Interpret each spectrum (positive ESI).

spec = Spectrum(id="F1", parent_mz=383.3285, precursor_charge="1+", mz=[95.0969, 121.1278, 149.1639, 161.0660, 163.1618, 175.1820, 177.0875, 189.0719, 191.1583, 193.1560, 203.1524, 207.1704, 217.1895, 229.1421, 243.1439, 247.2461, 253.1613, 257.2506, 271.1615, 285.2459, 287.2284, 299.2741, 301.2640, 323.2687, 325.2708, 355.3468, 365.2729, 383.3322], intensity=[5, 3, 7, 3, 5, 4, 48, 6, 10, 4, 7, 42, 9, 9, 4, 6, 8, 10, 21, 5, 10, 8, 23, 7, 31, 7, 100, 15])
Unassigned. Elutes at 2838 s.

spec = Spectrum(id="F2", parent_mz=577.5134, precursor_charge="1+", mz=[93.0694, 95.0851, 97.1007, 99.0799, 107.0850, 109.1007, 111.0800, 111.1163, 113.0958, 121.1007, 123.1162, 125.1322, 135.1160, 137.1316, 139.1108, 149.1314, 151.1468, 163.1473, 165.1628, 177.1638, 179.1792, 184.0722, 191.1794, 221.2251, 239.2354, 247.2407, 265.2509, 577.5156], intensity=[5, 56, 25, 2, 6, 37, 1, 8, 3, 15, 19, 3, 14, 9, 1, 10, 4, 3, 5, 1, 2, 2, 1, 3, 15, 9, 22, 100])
Composition C37H69O4+; not identified further. Likely class: Glycerolipids. (p = 1.00). Elutes at 2848 s.

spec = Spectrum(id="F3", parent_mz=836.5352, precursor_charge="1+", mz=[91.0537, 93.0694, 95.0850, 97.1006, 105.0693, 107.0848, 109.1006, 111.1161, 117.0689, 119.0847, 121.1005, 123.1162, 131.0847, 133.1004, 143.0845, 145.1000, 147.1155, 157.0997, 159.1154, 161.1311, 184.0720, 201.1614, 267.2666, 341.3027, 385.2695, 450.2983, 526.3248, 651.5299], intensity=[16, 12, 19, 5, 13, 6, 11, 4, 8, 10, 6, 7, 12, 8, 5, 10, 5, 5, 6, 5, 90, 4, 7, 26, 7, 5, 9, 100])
Lipid: PS 40:6 (C46H78NO10P, [M+H]+). Elutes at 2854 s.

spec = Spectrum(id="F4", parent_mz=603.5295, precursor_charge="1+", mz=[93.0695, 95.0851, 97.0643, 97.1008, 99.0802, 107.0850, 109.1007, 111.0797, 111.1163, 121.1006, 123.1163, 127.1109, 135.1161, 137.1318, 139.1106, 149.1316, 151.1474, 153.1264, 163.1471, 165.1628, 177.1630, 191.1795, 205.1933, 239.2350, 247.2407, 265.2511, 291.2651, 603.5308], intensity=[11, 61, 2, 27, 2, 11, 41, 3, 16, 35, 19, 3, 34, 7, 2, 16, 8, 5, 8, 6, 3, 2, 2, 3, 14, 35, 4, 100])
Fragments: 121.1006 C9H13+, 109.1007 C8H13+, 95.0851 C7H11+. Likely formula C39H72O5 ([M+H-H2O]+, ion C39H71O4+). Likely class: Glycerolipids. (p = 0.96). Elutes at 2855 s.

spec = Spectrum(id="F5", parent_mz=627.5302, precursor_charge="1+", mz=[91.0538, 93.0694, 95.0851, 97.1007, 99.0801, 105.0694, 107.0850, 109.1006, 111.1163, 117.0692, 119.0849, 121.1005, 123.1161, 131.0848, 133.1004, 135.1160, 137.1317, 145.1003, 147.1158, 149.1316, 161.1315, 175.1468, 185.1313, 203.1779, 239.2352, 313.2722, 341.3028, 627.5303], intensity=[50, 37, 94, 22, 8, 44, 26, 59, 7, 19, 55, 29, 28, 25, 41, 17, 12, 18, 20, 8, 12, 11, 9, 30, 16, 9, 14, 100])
Assigned ions: 119.0849 C9H11+, 109.1006 C8H13+, 95.0851 C7H11+, 91.0538 C7H7+. Likely formula C41H72O5 ([M+H-H2O]+, ion C41H71O4+). Likely class: Glycerolipids. (p = 0.96). Elutes at 2855 s.

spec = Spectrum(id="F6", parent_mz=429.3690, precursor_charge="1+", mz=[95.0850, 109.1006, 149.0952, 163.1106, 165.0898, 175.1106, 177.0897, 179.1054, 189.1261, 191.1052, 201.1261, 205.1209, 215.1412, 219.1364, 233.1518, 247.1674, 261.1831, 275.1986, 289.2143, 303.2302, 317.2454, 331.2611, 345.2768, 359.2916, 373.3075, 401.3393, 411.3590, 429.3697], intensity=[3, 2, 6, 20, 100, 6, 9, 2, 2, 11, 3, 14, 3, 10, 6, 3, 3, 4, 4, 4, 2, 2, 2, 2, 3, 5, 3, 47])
Fragments: 205.1209 C13H17O2+, 165.0898 C10H13O2+, 163.1106 C11H15O+. Composition C29H49O2+; not identified further. Likely class: Prenol lipids. (p = 0.99). Elutes at 2880 s.

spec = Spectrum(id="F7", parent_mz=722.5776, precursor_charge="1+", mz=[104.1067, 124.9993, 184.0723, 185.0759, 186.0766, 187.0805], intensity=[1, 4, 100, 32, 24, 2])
No confident match or formula. Elutes at 2886 s.

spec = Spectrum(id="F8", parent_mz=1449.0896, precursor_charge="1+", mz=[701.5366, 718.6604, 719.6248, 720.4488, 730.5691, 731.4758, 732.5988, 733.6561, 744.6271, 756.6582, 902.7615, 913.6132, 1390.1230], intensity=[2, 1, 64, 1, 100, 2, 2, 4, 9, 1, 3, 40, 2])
Unknown. Elutes at 2892 s.

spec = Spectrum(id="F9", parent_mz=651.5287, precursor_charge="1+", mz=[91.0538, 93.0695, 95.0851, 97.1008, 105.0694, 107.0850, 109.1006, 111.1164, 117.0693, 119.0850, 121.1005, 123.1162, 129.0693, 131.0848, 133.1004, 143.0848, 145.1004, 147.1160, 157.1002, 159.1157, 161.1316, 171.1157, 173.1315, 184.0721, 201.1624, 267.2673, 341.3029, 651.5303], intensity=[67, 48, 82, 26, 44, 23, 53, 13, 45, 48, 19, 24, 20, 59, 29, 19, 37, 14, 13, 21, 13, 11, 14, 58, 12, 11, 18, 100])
Assigned ions: 131.0848 C10H11+, 95.0851 C7H11+, 91.0538 C7H7+. Formula only (level 4): ion C43H71O4+; adduct uncertain. Elutes at 2898 s.

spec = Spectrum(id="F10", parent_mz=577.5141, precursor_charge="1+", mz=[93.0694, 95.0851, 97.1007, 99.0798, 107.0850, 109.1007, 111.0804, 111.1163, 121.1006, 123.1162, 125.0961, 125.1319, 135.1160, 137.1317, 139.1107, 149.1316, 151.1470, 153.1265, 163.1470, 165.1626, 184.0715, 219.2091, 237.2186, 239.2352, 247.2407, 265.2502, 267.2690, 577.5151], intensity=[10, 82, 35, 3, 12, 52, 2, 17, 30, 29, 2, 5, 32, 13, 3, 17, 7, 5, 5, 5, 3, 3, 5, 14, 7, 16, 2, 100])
Assigned ions: 109.1007 C8H13+, 97.1007 C7H13+, 95.0851 C7H11+. Composition C37H69O4+; not identified further. Likely class: Glycerolipids. (p = 1.00). Elutes at 2911 s.

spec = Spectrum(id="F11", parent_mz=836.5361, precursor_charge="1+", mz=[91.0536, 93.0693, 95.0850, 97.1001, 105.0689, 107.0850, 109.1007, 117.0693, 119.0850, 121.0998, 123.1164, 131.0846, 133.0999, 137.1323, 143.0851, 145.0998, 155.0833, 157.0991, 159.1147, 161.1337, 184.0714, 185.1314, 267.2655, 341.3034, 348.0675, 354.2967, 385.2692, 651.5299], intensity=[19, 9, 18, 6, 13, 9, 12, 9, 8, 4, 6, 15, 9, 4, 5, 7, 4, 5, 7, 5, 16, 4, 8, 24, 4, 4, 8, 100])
PS 40:6, C46H78NO10P, [M+H]+; phosphatidylserine by its class-specific fragments. Only the total of carbons and double bonds is known. Elutes at 2914 s.

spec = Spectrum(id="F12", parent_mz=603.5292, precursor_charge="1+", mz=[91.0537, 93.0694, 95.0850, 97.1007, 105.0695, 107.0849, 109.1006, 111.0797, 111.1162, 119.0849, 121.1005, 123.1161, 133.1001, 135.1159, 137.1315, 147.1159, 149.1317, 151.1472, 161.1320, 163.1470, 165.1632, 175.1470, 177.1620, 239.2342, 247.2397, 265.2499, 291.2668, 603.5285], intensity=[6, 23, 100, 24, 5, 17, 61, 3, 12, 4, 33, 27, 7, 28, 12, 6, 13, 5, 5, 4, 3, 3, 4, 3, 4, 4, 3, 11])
Main product ions: 135.1159 C10H15+, 123.1161 C9H15+, 121.1005 C9H13+, 109.1006 C8H13+, 97.1007 C7H13+, 95.0850 C7H11+. Likely formula C39H72O5 ([M+H-H2O]+, ion C39H71O4+). Likely class: Glycerolipids. (p = 0.93). Elutes at 2915 s.

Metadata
Organism or sample type: Mus musculus
Material: lung
Strain: C57BL/6J
Method: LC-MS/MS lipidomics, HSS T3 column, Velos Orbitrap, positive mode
Project: Lipidomics reveals dramatic lipid compositional changes in the maturing postnatal lung
